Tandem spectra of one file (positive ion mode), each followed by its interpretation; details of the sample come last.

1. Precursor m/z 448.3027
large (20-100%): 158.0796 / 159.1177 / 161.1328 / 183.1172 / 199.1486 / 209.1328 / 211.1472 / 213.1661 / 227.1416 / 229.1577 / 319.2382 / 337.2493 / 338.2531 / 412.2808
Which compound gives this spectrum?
The ion is C26H42NO5+. Class: Steroids and steroid derivatives. Confidence 1.00. Retention time: 4.2 min.
Fragment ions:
158.0796 C7H12NO3+
159.1177 C12H15+
161.1328 C12H17+
183.1172 C14H15+
199.1486 C15H19+
209.1328 C16H17+
211.1472 C16H19+
213.1661 C16H21+
227.1416 C16H19O+
229.1577 C16H21O+
337.2493 C24H33O+ (C2H9NO4 lost)
412.2808 C26H38NO3+ (2 H2O lost)

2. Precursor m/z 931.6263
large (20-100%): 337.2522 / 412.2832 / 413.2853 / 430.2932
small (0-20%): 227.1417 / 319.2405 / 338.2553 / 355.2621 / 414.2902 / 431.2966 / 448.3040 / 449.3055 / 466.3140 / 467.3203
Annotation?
The ion is C52H87N2O12+. Class: Steroids and steroid derivatives. Confidence 1.00. Retention time: 4.2 min.
Candidates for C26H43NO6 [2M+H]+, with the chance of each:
glycocholic acid, CC(CCC(=O)NCC(=O)O)C1CCC2C3C(O)CC4CC(O)CCC4(C)C3CC(O)C12C: 30%
not listed: 70%
Fragment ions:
412.2832 C26H38NO3+
430.2932 C26H40NO4+

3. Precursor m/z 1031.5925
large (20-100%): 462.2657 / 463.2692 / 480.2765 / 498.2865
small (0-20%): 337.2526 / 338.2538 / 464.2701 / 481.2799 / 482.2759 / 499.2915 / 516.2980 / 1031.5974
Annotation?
The ion is C52H91N2O14S2+. Class: Steroids and steroid derivatives. Confidence 1.00. Retention time: 4.3 min.
Candidates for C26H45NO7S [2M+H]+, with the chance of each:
Taurocholic acid, CC(CCC(=O)NCCS(=O)(=O)O)C1CCC2C3C(O)CC4CC(O)CCC4(C)C3CC(O)C12C: 30%
CC1CC(O)CC2CC(O)C3C(CC(O)C4(C)C(C(C)CCC(=O)NCCS(=O)(=O)O)CCC34)C12: 3%
not listed: 67%

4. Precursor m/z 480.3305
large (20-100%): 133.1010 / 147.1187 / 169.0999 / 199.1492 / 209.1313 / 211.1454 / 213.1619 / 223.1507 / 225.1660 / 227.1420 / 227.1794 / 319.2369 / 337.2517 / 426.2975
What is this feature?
Level 3: C27H45NO6 | [M+H]+ | Ala-CA or isomer | CC(NC(=O)CCC(C)C1CCC2C3C(O)CC4CC(O)CCC4(C)C3CC(O)C12C)C(=O)O. Retention time: 4.5 min.
Fragment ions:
133.1010 C10H13+
199.1492 C15H19+
209.1313 C16H17+
213.1619 C16H21+
225.1660 C17H21+
227.1420 C16H19O+
227.1794 C17H23+
337.2517 C24H33O+ (C3H13NO5 lost)

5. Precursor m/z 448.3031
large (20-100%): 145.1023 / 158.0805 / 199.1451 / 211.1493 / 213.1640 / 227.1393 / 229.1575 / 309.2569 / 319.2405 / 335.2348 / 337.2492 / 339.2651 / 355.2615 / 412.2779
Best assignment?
The ion is C26H42NO5+. Class: Steroids and steroid derivatives. Confidence 1.00. Retention time: 5.0 min.
Fragment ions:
145.1023 C11H13+
158.0805 C7H12NO3+
211.1493 C16H19+
213.1640 C16H21+
229.1575 C16H21O+
309.2569 C23H33+ (C3H9NO5 lost)
319.2405 C24H31+ (C2H11NO5 lost)
335.2348 C24H31O+ (C2H11NO4 lost)
337.2492 C24H33O+ (C2H9NO4 lost)
339.2651 C24H35O+ (C2H7NO4 lost)
355.2615 C24H35O2+ (C2H7NO3 lost)

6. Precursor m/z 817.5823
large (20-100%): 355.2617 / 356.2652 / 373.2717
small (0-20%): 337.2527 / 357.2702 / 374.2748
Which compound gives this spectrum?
The ion is C48H81O10+. Class: Steroids and steroid derivatives. Confidence 1.00. Retention time: 5.0 min.
Candidates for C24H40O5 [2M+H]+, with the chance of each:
cholic acid, CC(CCC(=O)O)C1CCC2C3C(O)CC4CC(O)CCC4(C)C3CC(O)C12C: 30%
not listed: 70%
Fragment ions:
337.2527 C24H33O+
355.2617 C24H35O2+
373.2717 C24H37O3+

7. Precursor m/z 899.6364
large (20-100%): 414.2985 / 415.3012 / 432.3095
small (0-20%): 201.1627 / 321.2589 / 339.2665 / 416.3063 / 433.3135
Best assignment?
The ion is C52H87N2O10+. Class: Steroids and steroid derivatives. Confidence 1.00. Retention time: 5.1 min.
Fragment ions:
414.2985 C26H40NO3+
432.3095 C26H42NO4+

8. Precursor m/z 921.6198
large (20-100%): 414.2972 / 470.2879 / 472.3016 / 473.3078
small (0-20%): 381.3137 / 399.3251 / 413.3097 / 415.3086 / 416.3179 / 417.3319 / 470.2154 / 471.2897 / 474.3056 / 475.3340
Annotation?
The ion is C52H86N2NaO10+. Class: Steroids and steroid derivatives. Confidence 0.99. Retention time: 5.1 min.

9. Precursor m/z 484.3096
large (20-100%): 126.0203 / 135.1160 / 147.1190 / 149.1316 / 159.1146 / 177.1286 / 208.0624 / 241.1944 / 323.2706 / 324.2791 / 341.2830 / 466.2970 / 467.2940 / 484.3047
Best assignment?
[M+H]+, C26H45NO5S, CC(CCC(=O)NCCS(=O)(=O)O)C1CCC2C3CCC4CC(O)CCC4(C)C3CCC12C, Taurolithocholic acid [level 2]. Belongs to Lipids and lipid-like molecules > Steroids and steroid derivatives. Retention time: 5.3 min.
Fragment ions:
135.1160 C10H15+
147.1190 C8H19S+
149.1316 C11H17+
177.1286 C12H17O+
241.1944 C18H25+
323.2706 C24H35+ (C2H11NO5S lost)
341.2830 C24H37O+ (C2H9NO4S lost)
466.2970 C26H44NO4S+ (H2O lost)
484.3047 C26H46NO5S+ precursor

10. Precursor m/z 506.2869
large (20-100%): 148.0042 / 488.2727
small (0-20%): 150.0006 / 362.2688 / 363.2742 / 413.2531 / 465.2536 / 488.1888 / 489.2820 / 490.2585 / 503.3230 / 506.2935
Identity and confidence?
Likely formula C26H45NO5S ([M+Na]+, ion C26H45NNaO5S+). Class: Steroids and steroid derivatives. Confidence 0.95. Retention time: 5.3 min.
Candidates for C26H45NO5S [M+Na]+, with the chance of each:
CC(CCC(=O)NCCS(=O)(=O)O)C1CCC2C3C(O)CC4CCCCC4(C)C3CCC12C: 8%
CC(CCC(=O)NCCS(=O)(=O)O)C1CCC2C3CCC4CC(O)CCC4(C)C3CC(C)C12: 4%
not listed: 88%
Fragment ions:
150.0006 C7H4NOS+
413.2531 C26H37O2S+ (H8NNaO3 lost)
490.2585 C25H41NNaO5S+ (CH4 lost)

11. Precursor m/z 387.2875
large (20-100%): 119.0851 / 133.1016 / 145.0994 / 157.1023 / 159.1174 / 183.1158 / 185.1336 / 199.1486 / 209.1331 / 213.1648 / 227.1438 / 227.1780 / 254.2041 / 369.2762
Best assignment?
The ion is C25H39O3+. Class: Steroids and steroid derivatives. Confidence 1.00. Retention time: 5.6 min.
Fragment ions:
119.0851 C9H11+
133.1016 C10H13+
157.1023 C12H13+
159.1174 C12H15+
183.1158 C14H15+
185.1336 C14H17+
199.1486 C15H19+ (C10H20O3 lost)
209.1331 C16H17+ (C9H22O3 lost)
213.1648 C16H21+ (C9H18O3 lost)
227.1438 C16H19O+ (C9H20O2 lost)
227.1780 C17H23+ (C8H16O3 lost)
369.2762 C25H37O2+ (H2O lost)

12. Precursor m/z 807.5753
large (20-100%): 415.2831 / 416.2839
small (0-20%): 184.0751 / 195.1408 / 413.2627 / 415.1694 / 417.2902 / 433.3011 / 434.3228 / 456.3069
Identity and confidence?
The ion is C48H80NaO8+. Confidence 0.93. Retention time: 5.7 min.
Fragment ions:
413.2627 C24H38NaO4+

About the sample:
Source given for the study: animalia
Mass spectrometer: maXis
Preparation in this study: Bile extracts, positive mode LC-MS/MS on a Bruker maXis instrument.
Material: bile
Method: positive mode LC-MS/MS, maXis
Project: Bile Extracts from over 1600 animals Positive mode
